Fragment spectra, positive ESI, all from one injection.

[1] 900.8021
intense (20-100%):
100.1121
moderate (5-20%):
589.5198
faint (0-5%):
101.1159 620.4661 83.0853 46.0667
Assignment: Composition C57H106NO6+; not identified further. Class: Glycerolipids.
Peaks:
- 589.5198 = C38H69O4+

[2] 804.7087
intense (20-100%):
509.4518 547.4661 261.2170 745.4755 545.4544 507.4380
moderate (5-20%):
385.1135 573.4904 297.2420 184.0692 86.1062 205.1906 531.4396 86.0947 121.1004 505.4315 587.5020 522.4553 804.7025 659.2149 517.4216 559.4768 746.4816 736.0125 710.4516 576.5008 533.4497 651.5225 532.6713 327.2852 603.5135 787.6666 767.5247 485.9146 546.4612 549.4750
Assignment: Composition C50H94NO6+; not identified further. Class: Glycerolipids.
Peaks:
- 804.7025 = precursor
- 587.5020 = C38H67O4+
- 576.5008 = C36H66NO4+
- 573.4904 = C37H65O4+
- 545.4544 = C35H61O4+
- 531.4396 = C34H59O4+
- 517.4216 = C33H57O4+
- 509.4518 = C32H61O4+
- 507.4380 = C32H59O4+
- 297.2420 = C18H33O3+
- 121.1004 = C9H13+

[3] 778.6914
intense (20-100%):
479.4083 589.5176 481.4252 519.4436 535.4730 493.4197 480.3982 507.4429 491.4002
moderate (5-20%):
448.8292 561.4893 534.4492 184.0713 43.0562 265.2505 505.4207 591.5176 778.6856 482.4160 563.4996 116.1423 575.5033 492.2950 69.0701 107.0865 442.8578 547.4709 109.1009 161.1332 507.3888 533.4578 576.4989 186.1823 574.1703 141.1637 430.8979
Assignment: Lipid: TG 45:2 (C48H88O6, [M+NH4]+).
Peaks:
- 778.6856 = precursor
- 589.5176 = C38H69O4+
- 576.4989 = C36H66NO4+
- 575.5033 = C37H67O4+
- 563.4996 = C36H67O4+
- 561.4893 = C36H65O4+
- 547.4709 = C35H63O4+
- 535.4730 = C34H63O4+
- 534.4492 = C33H60NO4+
- 533.4578 = C34H61O4+
- 519.4436 = C33H59O4+
- 507.4429 = C32H59O4+
- 505.4207 = C32H57O4+
- 482.4160 = C29H56NO4+
- 481.4252 = C30H57O4+
- 479.4083 = C30H55O4+
- 265.2505 = C18H33O+
- 161.1332 = C12H17+
- 141.1637 = C10H21+
- 116.1423 = C7H18N+
- 109.1009 = C8H13+
- 107.0865 = C8H11+
- 69.0701 = C5H9+

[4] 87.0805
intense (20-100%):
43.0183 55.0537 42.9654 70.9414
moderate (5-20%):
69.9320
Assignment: Ion C5H11O+, likely [M+H]+ of C5H10O; structure open. Class: Organooxygen compounds.
Peaks:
- 55.0537 = C4H7+ loss of CH4O
- 43.0183 = C2H3O+ loss of C3H8

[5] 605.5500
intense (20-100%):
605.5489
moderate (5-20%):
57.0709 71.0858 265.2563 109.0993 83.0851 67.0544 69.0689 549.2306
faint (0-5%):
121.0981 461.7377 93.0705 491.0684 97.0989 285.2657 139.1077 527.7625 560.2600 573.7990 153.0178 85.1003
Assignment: Composition C39H73O4+; not identified further. Class: Glycerolipids.
Peaks:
- 605.5489 = precursor
- 93.0705 = C7H9+
- 85.1003 = C6H13+
- 83.0851 = C6H11+
- 71.0858 = C5H11+
- 69.0689 = C5H9+
- 67.0544 = C5H7+
- 57.0709 = C4H9+

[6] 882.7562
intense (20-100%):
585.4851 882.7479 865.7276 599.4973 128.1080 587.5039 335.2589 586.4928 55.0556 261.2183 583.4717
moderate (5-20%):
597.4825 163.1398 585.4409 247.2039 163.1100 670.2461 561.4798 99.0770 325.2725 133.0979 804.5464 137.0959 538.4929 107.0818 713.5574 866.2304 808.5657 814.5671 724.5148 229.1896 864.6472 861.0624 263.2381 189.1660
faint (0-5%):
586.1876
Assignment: Composition C56H100NO6+; not identified further. Class: Glycerolipids.
Peaks:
- 882.7479 = precursor
- 865.7276 = C56H97O6+ loss of NH3
- 599.4973 = C39H67O4+
- 597.4825 = C39H65O4+
- 587.5039 = C38H67O4+
- 585.4851 = C38H65O4+
- 583.4717 = C38H63O4+
- 335.2589 = C21H35O3+
- 325.2725 = C20H37O3+
- 263.2381 = C18H31O+
- 247.2039 = C17H27O+
- 137.0959 = C9H13O+

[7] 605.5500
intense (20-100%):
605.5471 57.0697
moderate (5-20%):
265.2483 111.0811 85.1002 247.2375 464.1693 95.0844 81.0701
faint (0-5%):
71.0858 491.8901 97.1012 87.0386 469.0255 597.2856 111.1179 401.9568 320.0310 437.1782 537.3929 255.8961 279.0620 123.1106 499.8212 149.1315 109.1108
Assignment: Composition C39H73O4+; not identified further. Class: Glycerolipids.
Peaks:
- 605.5471 = precursor
- 149.1315 = C11H17+
- 111.0811 = C7H11O+
- 97.1012 = C7H13+
- 95.0844 = C7H11+
- 85.1002 = C6H13+
- 81.0701 = C6H9+
- 71.0858 = C5H11+
- 57.0697 = C4H9+

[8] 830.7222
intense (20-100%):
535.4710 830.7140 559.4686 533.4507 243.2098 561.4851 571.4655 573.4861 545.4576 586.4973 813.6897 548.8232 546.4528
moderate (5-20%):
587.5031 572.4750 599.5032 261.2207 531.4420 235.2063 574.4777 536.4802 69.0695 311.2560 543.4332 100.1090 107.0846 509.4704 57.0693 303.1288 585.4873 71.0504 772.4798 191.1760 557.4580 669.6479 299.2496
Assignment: Composition C52H96NO6+; not identified further. Class: Glycerolipids.
Peaks:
- 830.7140 = precursor
- 813.6897 = C52H93O6+ loss of NH3
- 669.6479 = C46H85O2+
- 599.5032 = C39H67O4+
- 587.5031 = C38H67O4+
- 585.4873 = C38H65O4+
- 574.4777 = C36H64NO4+
- 573.4861 = C37H65O4+
- 561.4851 = C36H65O4+
- 559.4686 = C36H63O4+
- 557.4580 = C36H61O4+
- 546.4528 = C34H60NO4+
- 545.4576 = C35H61O4+
- 535.4710 = C34H63O4+
- 531.4420 = C34H59O4+
- 509.4704 = C36H61O+
- 311.2560 = C19H35O3+
- 261.2207 = C18H29O+
- 243.2098 = C18H27+
- 235.2063 = C16H27O+
- 107.0846 = C8H11+
- 69.0695 = C5H9+
- 57.0693 = C4H9+

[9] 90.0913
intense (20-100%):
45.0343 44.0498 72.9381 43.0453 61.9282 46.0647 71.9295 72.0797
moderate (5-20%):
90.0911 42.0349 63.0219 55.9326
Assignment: Ion C4H12NO+, likely [M+H]+ of C4H11NO; structure open. Class: Organonitrogen compounds.
Possible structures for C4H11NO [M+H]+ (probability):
- 2-(ethylamino)ethanol, CCNCCO (0.34)
- Dimethylethanolamine, CN(C)CCO (0.19)
- not listed (0.47)
Peaks:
- 90.0911 = precursor
- 72.0797 = C4H10N+ loss of H2O
- 46.0647 = C2H8N+ loss of C2H4O
- 45.0343 = C2H5O+ loss of C2H7N
- 44.0498 = C2H6N+ loss of C2H6O
- 42.0349 = C2H4N+ loss of C2H8O

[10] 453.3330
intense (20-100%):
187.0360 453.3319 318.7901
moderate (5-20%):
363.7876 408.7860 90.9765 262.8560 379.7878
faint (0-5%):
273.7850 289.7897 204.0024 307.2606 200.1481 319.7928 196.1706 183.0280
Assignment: Unknown.

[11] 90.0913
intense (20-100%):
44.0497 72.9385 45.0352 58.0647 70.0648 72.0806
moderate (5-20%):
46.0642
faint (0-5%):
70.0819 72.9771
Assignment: Ion C4H12NO+, likely [M+H]+ of C4H11NO; structure open. Class: Organonitrogen compounds.
Possible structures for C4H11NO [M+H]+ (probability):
- 2-(ethylamino)ethanol, CCNCCO (0.34)
- Dimethylethanolamine, CN(C)CCO (0.19)
- not listed (0.47)
Peaks:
- 72.0806 = C4H10N+ loss of H2O
- 58.0647 = C3H8N+ loss of CH4O
- 46.0642 = C2H8N+ loss of C2H4O
- 44.0497 = C2H6N+ loss of C2H6O

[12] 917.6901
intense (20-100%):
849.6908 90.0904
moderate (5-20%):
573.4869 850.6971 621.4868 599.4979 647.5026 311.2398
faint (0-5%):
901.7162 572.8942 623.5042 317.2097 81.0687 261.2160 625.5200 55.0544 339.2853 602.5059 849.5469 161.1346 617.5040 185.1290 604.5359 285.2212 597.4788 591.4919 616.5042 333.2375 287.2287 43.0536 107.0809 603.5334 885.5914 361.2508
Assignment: Not annotated.

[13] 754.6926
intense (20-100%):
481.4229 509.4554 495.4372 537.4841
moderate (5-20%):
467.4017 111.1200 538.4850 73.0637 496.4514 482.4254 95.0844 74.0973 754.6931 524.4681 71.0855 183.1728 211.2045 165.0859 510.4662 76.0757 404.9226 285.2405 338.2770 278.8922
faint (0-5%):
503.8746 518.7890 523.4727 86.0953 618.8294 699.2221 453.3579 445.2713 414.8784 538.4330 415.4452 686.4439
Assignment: Composition C46H92NO6+; not identified further. Class: Glycerolipids.
Peaks:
- 754.6931 = precursor
- 537.4841 = C34H65O4+
- 524.4681 = C32H62NO4+
- 523.4727 = C33H63O4+
- 509.4554 = C32H61O4+
- 495.4372 = C31H59O4+
- 481.4229 = C30H57O4+
- 285.2405 = C17H33O3+
- 211.2045 = C14H27O+
- 183.1728 = C12H23O+
- 95.0844 = C7H11+
- 73.0637 = C4H9O+
- 71.0855 = C5H11+

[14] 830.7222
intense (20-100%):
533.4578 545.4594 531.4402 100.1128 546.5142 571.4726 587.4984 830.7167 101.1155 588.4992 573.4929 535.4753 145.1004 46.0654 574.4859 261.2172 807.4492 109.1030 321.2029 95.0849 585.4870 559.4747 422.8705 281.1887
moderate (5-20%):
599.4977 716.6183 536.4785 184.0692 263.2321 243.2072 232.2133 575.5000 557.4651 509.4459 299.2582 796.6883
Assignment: Composition C52H96NO6+; not identified further. Class: Glycerolipids.
Peaks:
- 830.7167 = precursor
- 716.6183 = C45H82NO5+
- 599.4977 = C39H67O4+
- 588.4992 = C37H66NO4+
- 587.4984 = C38H67O4+
- 585.4870 = C38H65O4+
- 575.5000 = C37H67O4+
- 574.4859 = C36H64NO4+
- 571.4726 = C37H63O4+
- 559.4747 = C36H63O4+
- 545.4594 = C35H61O4+
- 535.4753 = C34H63O4+
- 533.4578 = C34H61O4+
- 531.4402 = C34H59O4+
- 321.2029 = C19H29O4+
- 299.2582 = C18H35O3+
- 281.1887 = C20H25O+
- 145.1004 = C11H13+
- 95.0849 = C7H11+

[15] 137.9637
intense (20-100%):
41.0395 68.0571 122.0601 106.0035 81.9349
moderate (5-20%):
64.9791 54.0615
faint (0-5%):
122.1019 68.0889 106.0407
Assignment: No annotation.

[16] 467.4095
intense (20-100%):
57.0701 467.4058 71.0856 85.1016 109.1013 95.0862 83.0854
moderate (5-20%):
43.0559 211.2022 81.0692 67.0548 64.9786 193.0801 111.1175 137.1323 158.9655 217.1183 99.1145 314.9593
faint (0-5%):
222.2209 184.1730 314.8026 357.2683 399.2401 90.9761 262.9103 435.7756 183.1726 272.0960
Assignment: Tentative composition C29H55O4+.
Peaks:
- 467.4058 = precursor
- 137.1323 = C10H17+
- 111.1175 = C8H15+
- 109.1013 = C8H13+
- 95.0862 = C7H11+
- 85.1016 = C6H13+
- 83.0854 = C6H11+
- 81.0692 = C6H9+
- 71.0856 = C5H11+
- 67.0548 = C5H7+
- 57.0701 = C4H9+

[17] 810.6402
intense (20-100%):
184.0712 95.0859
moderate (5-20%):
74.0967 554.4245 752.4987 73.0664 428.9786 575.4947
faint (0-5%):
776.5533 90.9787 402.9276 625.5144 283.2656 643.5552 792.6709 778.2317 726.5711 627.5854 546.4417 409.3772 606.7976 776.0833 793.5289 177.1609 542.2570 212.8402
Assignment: The ion is best explained as C47H89NO7P+.
Peaks:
- 625.5144 = C34H74O7P+
- 95.0859 = C7H11+
- 74.0967 = C4H12N+

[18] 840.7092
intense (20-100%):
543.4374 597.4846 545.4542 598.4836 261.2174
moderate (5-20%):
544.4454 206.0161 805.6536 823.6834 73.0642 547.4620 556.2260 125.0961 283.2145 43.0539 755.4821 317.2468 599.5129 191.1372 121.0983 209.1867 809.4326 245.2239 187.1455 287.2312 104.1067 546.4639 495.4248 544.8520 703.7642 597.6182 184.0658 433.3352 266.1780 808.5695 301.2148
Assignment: Composition C53H94NO6+; not identified further. Class: Glycerolipids.
Peaks:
- 823.6834 = C53H91O6+ loss of NH3
- 598.4836 = C38H64NO4+
- 597.6182 = C39H81O3+
- 597.4846 = C39H65O4+
- 545.4542 = C35H61O4+
- 543.4374 = C35H59O4+
- 317.2468 = C21H33O2+
- 301.2148 = C20H29O2+
- 245.2239 = C18H29+
- 125.0961 = C8H13O+
- 73.0642 = C4H9O+
- 43.0539 = C3H7+

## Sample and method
Sample origin: Homo sapiens
Acquired on: 6545 Q-TOF LC/MS
Project: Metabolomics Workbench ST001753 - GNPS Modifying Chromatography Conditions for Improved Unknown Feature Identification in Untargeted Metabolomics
Tags: GNPS
MassIVE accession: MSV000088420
